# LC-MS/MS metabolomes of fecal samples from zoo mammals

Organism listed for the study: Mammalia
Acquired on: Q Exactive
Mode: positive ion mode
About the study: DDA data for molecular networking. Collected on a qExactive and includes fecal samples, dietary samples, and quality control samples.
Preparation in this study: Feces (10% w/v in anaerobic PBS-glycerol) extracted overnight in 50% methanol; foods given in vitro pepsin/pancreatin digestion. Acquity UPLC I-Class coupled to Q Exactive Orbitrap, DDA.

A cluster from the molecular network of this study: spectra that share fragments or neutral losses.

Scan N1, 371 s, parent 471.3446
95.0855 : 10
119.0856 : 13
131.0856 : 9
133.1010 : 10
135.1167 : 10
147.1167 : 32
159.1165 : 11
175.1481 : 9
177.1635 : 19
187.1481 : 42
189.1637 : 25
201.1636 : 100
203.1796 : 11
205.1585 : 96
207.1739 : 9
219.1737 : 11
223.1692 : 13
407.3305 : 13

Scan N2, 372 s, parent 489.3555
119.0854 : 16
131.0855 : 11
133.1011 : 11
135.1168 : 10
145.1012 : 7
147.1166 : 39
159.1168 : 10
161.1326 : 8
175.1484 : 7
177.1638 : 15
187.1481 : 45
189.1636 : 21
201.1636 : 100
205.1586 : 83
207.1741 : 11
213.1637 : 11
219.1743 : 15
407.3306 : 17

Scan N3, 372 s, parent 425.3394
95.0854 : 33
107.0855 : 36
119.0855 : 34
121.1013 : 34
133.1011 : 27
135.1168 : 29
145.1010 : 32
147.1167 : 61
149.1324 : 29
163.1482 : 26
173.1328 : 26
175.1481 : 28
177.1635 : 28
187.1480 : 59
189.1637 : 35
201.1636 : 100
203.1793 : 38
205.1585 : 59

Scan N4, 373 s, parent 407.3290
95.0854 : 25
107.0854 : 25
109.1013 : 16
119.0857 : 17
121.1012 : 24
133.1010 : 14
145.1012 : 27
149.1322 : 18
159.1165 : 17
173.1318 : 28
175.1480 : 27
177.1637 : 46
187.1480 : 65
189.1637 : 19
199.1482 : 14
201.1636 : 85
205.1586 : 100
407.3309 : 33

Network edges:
N2 vs N1: delta m/z 18.0108, +H2O
N2 vs N3: delta m/z 64.0161, +CH4O3
N2 vs N4: delta m/z 82.0265, +CH6O4

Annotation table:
N2: Formula C30H48O5, ion [M+H]+. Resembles euscaphic acid (CC1CCC2(C(=O)O)CCC3(C)C(=CCC4C5(C)CC(O)C(O)C(C)(C)C5CCC43C)C2C1(C)O) but not peak for peak; possibly an isomer. Alternative with the same formula: arjunic acid (CC1(C)CCC2(C(=O)O)CCC3(C)C(=CCC4C5(C)CC(O)C(O)C(C)(C)C5CCC43C)C2C1O).
N1: Composition C30H47O4+; not identified further. Class: Prenol lipids.
N3: Composition C29H45O2+; not identified further.
N4: Peaks explained: 205.1586 C14H21O+, 201.1636 C15H21+, 187.1480 C14H19+, 177.1637 C13H21+. Composition C29H43O+; not identified further. May be an in-source fragment of N2.
